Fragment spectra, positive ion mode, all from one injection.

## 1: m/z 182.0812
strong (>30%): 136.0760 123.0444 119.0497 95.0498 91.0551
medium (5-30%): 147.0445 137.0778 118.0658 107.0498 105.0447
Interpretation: C9H11NO3, seen as [M+H]+. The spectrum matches Tyrosine, NC(Cc1ccc(O)cc1)C(=O)O (MSI level 2). Belongs to Organic acids and derivatives > Carboxylic acids and derivatives. Observed at 0.5 min.
Peak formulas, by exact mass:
  147.0445 C9H7O2+ (H2O + NH3 lost)
  136.0760 C8H10NO+ tyrosine immonium
  123.0444 C7H7O2+ (C2H5NO lost)
  119.0497 C8H7O+ (CH5NO2 lost)
  118.0658 C8H8N+ (CH2O2 + H2O lost)
  107.0498 C7H7O+ hydroxybenzyl
  95.0498 C6H7O+ (*c1ccc(O)cc1)
  91.0551 C7H7+ benzyl/tropylium

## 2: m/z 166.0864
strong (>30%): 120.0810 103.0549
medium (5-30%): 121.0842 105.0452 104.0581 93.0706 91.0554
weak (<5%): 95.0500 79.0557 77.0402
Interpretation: [M+H]+, C9H11NO2, NC(Cc1ccccc1)C(=O)O, Phenylalanine [level 2]. Observed at 1.2 min.
Peak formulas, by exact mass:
  120.0810 C8H10N+ phenylalanine immonium
  103.0549 C8H7+ (CH5NO2 lost)
  95.0500 C6H7O+ (C3H5NO lost)
  93.0706 C7H9+ (*Cc1ccccc1)
  91.0554 C7H7+ benzyl/tropylium

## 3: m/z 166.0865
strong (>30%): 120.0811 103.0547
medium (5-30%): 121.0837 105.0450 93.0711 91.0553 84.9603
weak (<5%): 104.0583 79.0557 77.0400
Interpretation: Level 2: Phenylalanine | C9H11NO2 | [M+H]+ | NC(Cc1ccccc1)C(=O)O. Observed at 1.7 min.
Peak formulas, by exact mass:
  120.0811 C8H10N+ phenylalanine immonium
  103.0547 C8H7+ (CH5NO2 lost)
  91.0553 C7H7+ benzyl/tropylium

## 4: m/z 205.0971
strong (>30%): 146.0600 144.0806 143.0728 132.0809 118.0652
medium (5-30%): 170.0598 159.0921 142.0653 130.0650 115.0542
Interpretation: [M+H]+, C11H12N2O2, NC(Cc1c[nH]c2ccccc12)C(=O)O, Tryptophan [level 2]. Class: Indoles and derivatives. Observed at 3.0 min.
Peak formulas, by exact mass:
  170.0598 C11H8NO+ (H2O + NH3 lost)
  159.0921 C10H11N2+ tryptophan immonium
  146.0600 C9H8NO+ (C2H5NO lost)
  144.0806 C10H10N+ (CH3NO2 lost)
  143.0728 C10H9N+•
  142.0653 C10H8N+ (CH5NO2 lost)
  132.0809 C9H10N+ (*Cc1c[nH]c2ccccc12)
  130.0650 C9H8N+ indolylmethyl (quinolinium)
  118.0652 C8H8N+ (*c1c[nH]c2ccccc12)
  115.0542 C9H7+ (C2H6N2O2 lost)

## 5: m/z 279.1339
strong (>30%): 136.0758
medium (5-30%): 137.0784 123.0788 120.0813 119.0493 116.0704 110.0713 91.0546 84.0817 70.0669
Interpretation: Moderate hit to tyrosyl-proline, NC(Cc1ccc(O)cc1)C(=O)N1CCCC1C(=O)O; C14H18N2O4 as [M+H]+. The formula is firmer than the structure. Observed at 3.1 min.
Peak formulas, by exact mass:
  136.0758 C8H10NO+
  120.0813 C8H10N+
  119.0493 C8H7O+
  116.0704 C5H10NO2+
  91.0546 C7H7+
  84.0817 C5H10N+

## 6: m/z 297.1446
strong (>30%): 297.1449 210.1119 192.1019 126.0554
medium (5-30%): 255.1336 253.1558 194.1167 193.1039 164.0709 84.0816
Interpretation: Ion C14H21N2O5+, likely [M+H]+ of C14H20N2O5; structure open. Likely class: Carboxylic acids and derivatives. Observed at 3.1 min.
Possible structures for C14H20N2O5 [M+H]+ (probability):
  CC(=O)NC(CCCCn1cc(O)c(=O)cc1C)C(=O)O (in silico), p=0.07
  CC(=O)NC(CCCCn1ccc(=O)c(O)c1C)C(=O)O (in silico), p=0.05
  CC(=O)NC(CCCCNCC(=O)c1ccco1)C(=O)O (in silico), p=0.04
  not listed, p=0.84
Peak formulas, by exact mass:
  297.1449 precursor
  255.1336 C12H19N2O4+ (C2H2O lost)
  253.1558 C13H21N2O3+ (CO2 lost)
  210.1119 C11H16NO3+ (C3H5NO2 lost)
  192.1019 C11H14NO2+
  164.0709 C9H10NO2+
  126.0554 C6H8NO2+
  84.0816 C5H10N+

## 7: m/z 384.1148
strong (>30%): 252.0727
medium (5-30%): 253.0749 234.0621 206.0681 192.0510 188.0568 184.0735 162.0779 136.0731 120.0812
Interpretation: [M+H]+ of C14H17N5O8. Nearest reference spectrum S-N6-succinyladenosine, O=C(O)CC(Nc1ncnc2c1ncn2C1OC(CO)C(O)C1O)C(=O)O; the fit is partial, so an isomer is as likely. Observed at 3.2 min.
Peak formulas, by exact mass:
  252.0727 C9H10N5O4+
  206.0681 C8H8N5O2+
  188.0568 C8H6N5O+
  162.0779 C7H8N5+

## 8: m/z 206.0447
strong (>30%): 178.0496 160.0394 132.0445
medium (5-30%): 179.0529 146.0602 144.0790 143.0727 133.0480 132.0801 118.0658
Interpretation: Formula C10H7NO4, ion [M+H]+. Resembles xanthurenic acid (c1c(C(=O)O)[nH]c2c(O)cccc2c1=O) but not peak for peak; possibly an isomer. Observed at 3.3 min.
Peak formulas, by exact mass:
  178.0496 C9H8NO3+ (CO lost)
  160.0394 C9H6NO2+ (CH2O2 lost)
  132.0445 C8H6NO+ (C2H2O3 lost)

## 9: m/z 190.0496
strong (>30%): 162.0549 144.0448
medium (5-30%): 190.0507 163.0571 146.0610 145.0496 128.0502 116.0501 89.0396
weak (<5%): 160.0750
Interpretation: [M+H]+ of C10H7NO3. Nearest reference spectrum Kynurenic acid, n1c(C(=O)O)cc(O)c2ccccc12; the fit is partial, so an isomer is as likely. Could also be 1-oxo-1,2-dihydroisoquinoline-3-carboxylic acid (O=C(O)c1cc2ccccc2c(=O)[nH]1). Belongs to Organoheterocyclic compounds > Quinolines and derivatives. Observed at 3.4 min.
Peak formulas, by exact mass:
  190.0507 precursor
  162.0549 C9H8NO2+ (CO lost)
  144.0448 C9H6NO+ (CH2O2 lost)
  116.0501 C8H6N+ (C2H2O3 lost)
  89.0396 C7H5+

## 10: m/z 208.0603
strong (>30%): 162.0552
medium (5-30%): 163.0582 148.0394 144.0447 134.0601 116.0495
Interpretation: Ion C10H10NO4+, likely [M+H]+ of C10H9NO4; structure open. Observed at 3.4 min.
Possible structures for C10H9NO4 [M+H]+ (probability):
  2-(7-hydroxy-2-oxo-1,3-dihydroindol-3-yl)acetic acid, O=C(O)CC1C(=O)Nc2c(O)cccc21, p=0.14
  2-(6-hydroxy-2-oxo-1,3-dihydroindol-3-yl)acetic acid, O=C(O)CC1C(=O)Nc2cc(O)ccc21, p=0.05
  2-(5-hydroxy-2-oxo-1,3-dihydroindol-3-yl)acetic acid, O=C(O)CC1C(=O)Nc2ccc(O)cc21 (in silico), p=0.03
  not listed, p=0.78
Peak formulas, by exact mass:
  162.0552 C9H8NO2+ (CH2O2 lost)
  148.0394 C8H6NO2+ (C2H4O2 lost)
  144.0447 C9H6NO+ (CH2O2 + H2O lost)
  134.0601 C8H8NO+ (C2H2O3 lost)
  116.0495 C8H6N+ (C2H4O4 lost)

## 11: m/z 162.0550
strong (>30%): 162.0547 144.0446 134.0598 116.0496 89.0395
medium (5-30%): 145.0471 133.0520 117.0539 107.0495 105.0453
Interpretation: Composition C9H8NO2+; not identified further. Likely class: Quinolines and derivatives. Possibly formed in the source. Observed at 3.4 min.
Peak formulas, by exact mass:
  162.0547 precursor
  144.0446 C9H6NO+ (H2O lost)
  134.0598 C8H8NO+ (CO lost)
  133.0520 C8H7NO+•
  116.0496 C8H6N+ (CH2O2 lost)
  107.0495 C7H7O+ (C2HNO lost)
  89.0395 C7H5+ (C2H3NO2 lost)

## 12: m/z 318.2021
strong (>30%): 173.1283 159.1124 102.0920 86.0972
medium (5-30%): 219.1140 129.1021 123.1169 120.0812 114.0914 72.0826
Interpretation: Composition C14H28N3O5+; not identified further. This ion alone may not settle the call. Observed at 3.5 min.
Peak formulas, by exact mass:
  219.1140 C12H15N2O2+ (C2H13NO3 lost)
  173.1283 C8H17N2O2+
  159.1124 C7H15N2O2+
  129.1021 C6H13N2O+
  123.1169 C9H15+
  120.0812 C8H10N+
  114.0914 C6H12NO+
  102.0920 C5H12NO+
  86.0972 C5H12N+

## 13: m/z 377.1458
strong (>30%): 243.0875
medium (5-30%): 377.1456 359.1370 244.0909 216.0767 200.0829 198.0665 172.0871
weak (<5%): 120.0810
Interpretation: [M+H]+ of Riboflavin (C17H20N4O6); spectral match. OC(C(O)CO)C(O)Cn1c2nc(=O)[nH]c(=O)c-2nc2cc(C)c(C)cc21. (Organoheterocyclic compounds > Pteridines and derivatives). Observed at 3.6 min.
Peak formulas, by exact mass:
  377.1456 precursor
  359.1370 C17H19N4O5+ (H2O lost)
  200.0829 C11H10N3O+
  198.0665 C11H8N3O+
  172.0871 C10H10N3+

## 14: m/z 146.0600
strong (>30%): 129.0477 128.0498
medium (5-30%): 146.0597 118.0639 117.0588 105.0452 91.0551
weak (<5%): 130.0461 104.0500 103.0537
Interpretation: Composition C9H8NO+; not identified further. Likely class: Isoquinolines and derivatives. Possibly formed in the source. Observed at 3.7 min.
Peak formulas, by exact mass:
  146.0597 precursor
  128.0498 C9H6N+ (H2O lost)
  91.0551 C7H7+ (C2HNO lost)

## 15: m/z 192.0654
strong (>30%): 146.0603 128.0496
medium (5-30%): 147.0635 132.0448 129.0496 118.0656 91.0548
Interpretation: Putatively (2-oxo-2,3-dihydro-1H-indol-3-yl)acetic acid (C10H9NO3, [M+H]+): O=C(O)CC1C(O)=Nc2ccccc21 Ambiguous: 2-oxo-1,2,3,4-tetrahydroquinoline-4-carboxylic acid (O=C1CC(C(=O)O)c2ccccc2N1) fits too. Observed at 3.7 min.
Peak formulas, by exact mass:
  146.0603 C9H8NO+ (CH2O2 lost)
  132.0448 C8H6NO+ (C2H4O2 lost)
  128.0496 C9H6N+ (CH2O2 + H2O lost)
  118.0656 C8H8N+ (C2H2O3 lost)
  91.0548 C7H7+

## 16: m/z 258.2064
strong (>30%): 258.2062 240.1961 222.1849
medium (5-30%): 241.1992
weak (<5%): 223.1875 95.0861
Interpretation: Ion C14H28NO3+, likely [M+H]+ of C14H27NO3; structure open. Observed at 3.8 min.
Possible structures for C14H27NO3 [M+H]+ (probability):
  CC1NC(CCCCCCCC(=O)O)CCC1O, p=0.21
  not listed, p=0.79
Peak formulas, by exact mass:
  258.2062 precursor
  240.1961 C14H26NO2+ (H2O lost)
  222.1849 C14H24NO+ (2 H2O lost)

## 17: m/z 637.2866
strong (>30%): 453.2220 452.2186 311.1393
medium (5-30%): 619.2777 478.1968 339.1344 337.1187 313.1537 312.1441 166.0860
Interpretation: Ion C33H41N4O9+, likely [M+H]+ of C33H40N4O9; structure open. Observed at 4.1 min.
Possible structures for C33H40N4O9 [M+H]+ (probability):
  CC1=C(CCC(=O)O)C(=Cc2[nH]c(CC3NC(=O)C(C(O)CO)=C3C)c(C)c2CCC(=O)O)N=C1C=C1NC(=O)C(C)=C1CCO (in silico), p=0.06
  Cc1c(C=O)[nH]c(Cc2[nH]c3c(c2C)C(=O)C(C(=O)O)C3c2[nH]c(CC3NC(=O)C(CO)C3C)c(C)c2CCC(=O)O)c1CCO (in silico), p=0.04
  not listed, p=0.90
Peak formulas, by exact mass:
  619.2777 C33H39N4O8+ (H2O lost)
  478.1968 C26H28N3O6+
  452.2186 C25H30N3O5+
  339.1344 C19H19N2O4+
  337.1187 C19H17N2O4+
  313.1537 C15H23NO6+•
  311.1393 C18H19N2O3+
  166.0860 C9H12NO2+

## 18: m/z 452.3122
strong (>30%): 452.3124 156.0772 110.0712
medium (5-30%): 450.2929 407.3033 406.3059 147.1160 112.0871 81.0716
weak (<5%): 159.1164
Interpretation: Ion C24H42N3O5+, likely [M+H]+ of C24H41N3O5; structure open. Likely class: Carboxylic acids and derivatives. Observed at 4.9 min.
Possible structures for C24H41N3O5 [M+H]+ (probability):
  O=C(O)CCCCCCCCCCCCCCCCC(=O)NC(Cc1cnc[nH]1)C(=O)O (in silico), p=0.12
  O=C(CCCCCCCC1OC1CCCCCCCCO)NC(Cc1cnc[nH]1)C(=O)O (in silico), p=0.04
  not listed, p=0.84
Peak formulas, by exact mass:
  452.3124 precursor
  406.3059 C23H40N3O3+ (CH2O2 lost)
  159.1164 C12H15+
  156.0772 C6H10N3O2+
  112.0871 C5H10N3+
  110.0712 C5H8N3+

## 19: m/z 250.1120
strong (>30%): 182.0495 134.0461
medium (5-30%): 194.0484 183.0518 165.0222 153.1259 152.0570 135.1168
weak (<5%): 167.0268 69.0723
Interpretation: Ion C11H16N5S+, likely [M+H]+ of C11H15N5S; structure open. Likely class: Imidazopyrimidines. Observed at 5.1 min.
Possible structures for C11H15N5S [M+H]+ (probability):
  N-(3-methylbut-2-enyl)-2-methylsulfanyl-7H-purin-6-amine, CSc1nc(NCC=C(C)C)c2[nH]cnc2n1, p=0.34
  not listed, p=0.66
Peak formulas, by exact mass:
  182.0495 C6H8N5S+ (C5H8 lost)
  134.0461 C5H4N5+

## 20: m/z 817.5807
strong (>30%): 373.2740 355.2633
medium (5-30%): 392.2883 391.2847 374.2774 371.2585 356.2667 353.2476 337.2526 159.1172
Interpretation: Composition C48H81O10+; not identified further. Likely class: Steroids and steroid derivatives. Observed at 5.5 min.
Possible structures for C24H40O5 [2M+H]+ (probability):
  cholic acid, CC(CCC(=O)O)C1CCC2C3C(O)CC4CC(O)CCC4(C)C3CC(O)C12C, p=0.30
  not listed, p=0.70
Peak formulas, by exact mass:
  391.2847 C24H39O4+
  373.2740 C24H37O3+
  371.2585 C24H35O3+
  355.2633 C24H35O2+
  353.2476 C24H33O2+
  337.2526 C24H33O+
  159.1172 C12H15+

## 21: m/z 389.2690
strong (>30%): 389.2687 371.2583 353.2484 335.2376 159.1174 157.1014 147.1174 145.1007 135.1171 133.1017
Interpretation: Ion C24H37O4+, likely [M+H]+ of C24H36O4; structure open. Observed at 5.7 min.
Peak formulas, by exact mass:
  389.2687 precursor
  371.2583 C24H35O3+ (H2O lost)
  353.2484 C24H33O2+ (2 H2O lost)
  335.2376 C24H31O+ (3 H2O lost)
  159.1174 C12H15+
  157.1014 C12H13+
  147.1174 C11H15+
  145.1007 C11H13+
  135.1171 C10H15+
  133.1017 C10H13+

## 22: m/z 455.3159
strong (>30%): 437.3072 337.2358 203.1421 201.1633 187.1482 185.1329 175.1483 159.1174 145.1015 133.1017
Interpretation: Composition C29H43O4+; not identified further. Observed at 5.7 min.
Peak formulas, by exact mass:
  437.3072 C29H41O3+ (H2O lost)
  201.1633 C15H21+
  187.1482 C14H19+
  185.1329 C14H17+
  175.1483 C13H19+
  159.1174 C12H15+
  145.1015 C11H13+
  133.1017 C10H13+

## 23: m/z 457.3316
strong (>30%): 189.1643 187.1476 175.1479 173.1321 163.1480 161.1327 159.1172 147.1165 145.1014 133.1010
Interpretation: Ion C29H45O4+, likely [M+H]+ of C29H44O4; structure open. Observed at 5.8 min.
Possible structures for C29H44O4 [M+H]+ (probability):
  30-Norhederagenin, C=C1CCC2(C(=O)O)CCC3(C)C(=CCC4C5(C)CCC(O)C(C)(CO)C5CCC43C)C2C1, p=0.17
  not listed, p=0.83
Peak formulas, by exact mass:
  189.1643 C14H21+
  187.1476 C14H19+
  175.1479 C13H19+
  173.1321 C13H17+
  163.1480 C12H19+
  161.1327 C12H17+
  159.1172 C12H15+
  147.1165 C11H15+
  145.1014 C11H13+
  133.1010 C10H13+

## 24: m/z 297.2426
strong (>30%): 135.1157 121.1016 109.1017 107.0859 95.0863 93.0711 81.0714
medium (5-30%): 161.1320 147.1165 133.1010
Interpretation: Composition C18H33O3+; not identified further. Observed at 6.1 min.
Peak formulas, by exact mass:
  161.1320 C12H17+
  147.1165 C11H15+
  133.1010 C10H13+
  121.1016 C9H13+
  109.1017 C8H13+
  107.0859 C8H11+
  95.0863 C7H11+

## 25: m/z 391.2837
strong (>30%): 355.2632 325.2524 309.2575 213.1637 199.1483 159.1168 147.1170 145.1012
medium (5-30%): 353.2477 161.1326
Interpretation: C24H38O4, [M+H]+: 12-Ketolithocholic acid or an isomer (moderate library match). CC(CCC(=O)O)C1CCC2C3CCC4CC(O)CCC4(C)C3CC(=O)C12C. Observed at 6.2 min.
Peak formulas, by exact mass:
  355.2632 C24H35O2+ (2 H2O lost)
  309.2575 C23H33+ (CH6O4 lost)
  213.1637 C16H21+
  199.1483 C15H19+
  161.1326 C12H17+
  159.1168 C12H15+
  147.1170 C11H15+
  145.1012 C11H13+

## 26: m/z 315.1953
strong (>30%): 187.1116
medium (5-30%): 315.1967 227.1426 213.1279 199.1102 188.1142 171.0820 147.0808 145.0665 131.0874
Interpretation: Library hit: 1,4a-dimethyl-9-oxo-7-propan-2-yl-3,4,10,10a-tetrahydro-2H-phenanthrene-1-carboxylic acid; C20H26O3; [M+H]+; CC(C)c1ccc2c(c1)C(=O)CC1C(C)(C(=O)O)CCCC21C. Stereochemistry is not determined. Class: Lipids and lipid-like molecules > Prenol lipids. Observed at 6.8 min.
Peak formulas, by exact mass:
  315.1967 precursor
  227.1426 C16H19O+ (C4H8O2 lost)
  213.1279 C15H17O+
  187.1116 C13H15O+
  147.0808 C10H11O+

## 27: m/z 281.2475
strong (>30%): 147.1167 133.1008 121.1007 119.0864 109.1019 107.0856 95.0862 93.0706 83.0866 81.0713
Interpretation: Composition C18H33O2+; not identified further. Likely class: Fatty Acyls. Observed at 7.1 min.
Peak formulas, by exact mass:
  147.1167 C11H15+
  133.1008 C10H13+
  121.1007 C9H13+
  119.0864 C9H11+
  109.1019 C8H13+
  107.0856 C8H11+
  95.0862 C7H11+
  93.0706 C7H9+
  83.0866 C6H11+

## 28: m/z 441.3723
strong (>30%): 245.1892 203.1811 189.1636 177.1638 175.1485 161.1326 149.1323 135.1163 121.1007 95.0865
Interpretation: Composition C30H49O2+; not identified further. Observed at 7.9 min.
Peak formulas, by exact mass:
  189.1636 C14H21+
  177.1638 C13H21+
  175.1485 C13H19+
  161.1326 C12H17+
  149.1323 C11H17+
  135.1163 C10H15+
  121.1007 C9H13+
  95.0865 C7H11+

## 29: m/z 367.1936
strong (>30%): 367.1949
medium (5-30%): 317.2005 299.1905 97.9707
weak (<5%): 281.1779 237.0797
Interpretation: No confident match or formula. Observed at 8.3 min.

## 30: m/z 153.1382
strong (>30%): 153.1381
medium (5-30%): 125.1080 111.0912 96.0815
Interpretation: Composition C9H17N2+; not identified further. Likely class: Azepanes. Observed at 11.7 min.
Peak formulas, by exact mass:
  153.1381 precursor
  125.1080 C7H13N2+ (C2H4 lost)
  111.0912 C6H11N2+ (C3H6 lost)
  96.0815 C6H10N+ (C3H7N lost)

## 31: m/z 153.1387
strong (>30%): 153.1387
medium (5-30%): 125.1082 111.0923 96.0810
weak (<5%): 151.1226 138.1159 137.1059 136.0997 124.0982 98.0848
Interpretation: Composition C9H17N2+; not identified further. Likely class: Azepanes. Observed at 12.2 min.
Peak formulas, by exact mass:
  153.1387 precursor
  125.1082 C7H13N2+ (C2H4 lost)
  111.0923 C6H11N2+ (C3H6 lost)
  96.0810 C6H10N+ (C3H7N lost)

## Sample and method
Sample origin: Mus musculus
Instrument: maXis
Preparation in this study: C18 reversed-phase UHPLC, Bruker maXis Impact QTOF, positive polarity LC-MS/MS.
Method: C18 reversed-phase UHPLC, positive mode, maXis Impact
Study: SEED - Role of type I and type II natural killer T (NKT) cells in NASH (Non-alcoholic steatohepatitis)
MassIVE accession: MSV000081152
